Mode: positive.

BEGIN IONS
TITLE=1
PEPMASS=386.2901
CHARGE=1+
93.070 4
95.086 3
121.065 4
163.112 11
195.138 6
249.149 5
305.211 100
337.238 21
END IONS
Likely formula C21H36O5 ([M+NH4]+, ion C21H40NO5+). RT = 10.4 min.
Assigned peaks: 337.238 = C20H33O4+ (loss of CH7NO); 305.211 = C19H29O3+ (loss of C2H11NO2); 195.138 = C12H19O2+; 163.112 = C11H15O+; 121.065 = C8H9O+

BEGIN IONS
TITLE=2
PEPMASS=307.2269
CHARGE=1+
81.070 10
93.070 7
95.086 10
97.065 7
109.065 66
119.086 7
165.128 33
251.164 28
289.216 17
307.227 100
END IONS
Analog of FA 18:3; mass difference +27.9949, +CO. 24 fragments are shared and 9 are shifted. That gives C19H30O3 ([M+H]+). The link is tentative. RT = 10.7 min.
Assigned peaks: 307.227 = C19H31O3+ precursor; 289.216 = C19H29O2+ (loss of H2O); 251.164 = C15H23O3+ (loss of C4H8); 165.128 = C11H17O+; 119.086 = C9H11+; 109.065 = C7H9O+; 97.065 = C6H9O+; 95.086 = C7H11+; 93.070 = C7H9+; 81.070 = C6H9+

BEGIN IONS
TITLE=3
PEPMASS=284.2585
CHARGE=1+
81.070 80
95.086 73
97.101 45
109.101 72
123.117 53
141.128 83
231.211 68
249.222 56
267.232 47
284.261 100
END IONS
Composition C17H34NO2+; not identified further. RT = 10.1 min.
Assigned peaks: 284.261 = C17H34NO2+ precursor; 267.232 = C17H31O2+ (loss of NH3); 249.222 = C17H29O+ (loss of H2O + NH3); 231.211 = C17H27+ (loss of 2 H2O + NH3); 141.128 = C9H17O+; 123.117 = C9H15+; 109.101 = C8H13+; 97.101 = C7H13+; 95.086 = C7H11+; 81.070 = C6H9+

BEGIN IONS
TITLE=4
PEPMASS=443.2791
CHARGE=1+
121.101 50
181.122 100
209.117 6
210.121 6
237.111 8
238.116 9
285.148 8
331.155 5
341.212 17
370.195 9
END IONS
Composition C27H39O5+; not identified further. RT = 10.5 min.
Assigned peaks: 341.212 = C22H29O3+; 331.155 = C19H23O5+; 285.148 = C18H21O3+; 237.111 = C13H17O4+; 209.117 = C12H17O3+; 181.122 = C11H17O2+; 121.101 = C9H13+

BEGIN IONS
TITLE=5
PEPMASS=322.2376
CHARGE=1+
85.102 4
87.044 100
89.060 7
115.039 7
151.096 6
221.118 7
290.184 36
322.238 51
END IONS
Composition C19H32NO3+; not identified further. RT = 10.3 min.
Assigned peaks: 322.238 = C19H32NO3+ precursor; 221.118 = C13H17O3+; 115.039 = C5H7O3+; 87.044 = C4H7O2+

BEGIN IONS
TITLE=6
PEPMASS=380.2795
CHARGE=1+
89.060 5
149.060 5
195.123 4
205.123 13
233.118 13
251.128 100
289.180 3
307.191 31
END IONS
Likely formula C22H34O4 ([M+NH4]+, ion C22H38NO4+). RT = 10.6 min.
Assigned peaks: 307.191 = C18H27O4+ (loss of C4H11N); 251.128 = C14H19O4+; 205.123 = C13H17O2+; 149.060 = C9H9O2+

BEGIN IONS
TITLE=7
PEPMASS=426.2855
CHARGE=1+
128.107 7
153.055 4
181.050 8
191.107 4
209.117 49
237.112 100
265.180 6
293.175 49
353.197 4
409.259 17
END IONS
Composition C23H40NO6+; not identified further. RT = 10.5 min.
Assigned peaks: 409.259 = C23H37O6+ (loss of NH3); 293.175 = C17H25O4+; 265.180 = C16H25O3+; 237.112 = C13H17O4+; 209.117 = C12H17O3+; 191.107 = C12H15O2+; 181.050 = C9H9O4+; 153.055 = C8H9O3+

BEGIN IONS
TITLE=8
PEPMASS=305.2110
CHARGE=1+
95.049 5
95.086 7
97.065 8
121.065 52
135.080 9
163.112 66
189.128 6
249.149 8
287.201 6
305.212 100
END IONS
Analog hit: FA 18:3;O | [M+H-H2O]+ | delta +27.9949 | +CO. (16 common, 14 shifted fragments) That gives C19H29O3+. The link is tentative. RT = 10.4 min.
Assigned peaks: 305.212 = C19H29O3+ precursor; 287.201 = C19H27O2+ (loss of H2O); 249.149 = C15H21O3+ (loss of C4H8); 189.128 = C13H17O+; 163.112 = C11H15O+; 135.080 = C9H11O+; 121.065 = C8H9O+; 97.065 = C6H9O+; 95.086 = C7H11+; 95.049 = C6H7O+

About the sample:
Source given for the study: Ocean Environmental Samples
MS platform: Q Exactive
Study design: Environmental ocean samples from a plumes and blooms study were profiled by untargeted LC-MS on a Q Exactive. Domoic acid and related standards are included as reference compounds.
Method: Q Exactive LC-MS
Dataset: 220420 PlumesBlooms EnvMetabOrbi
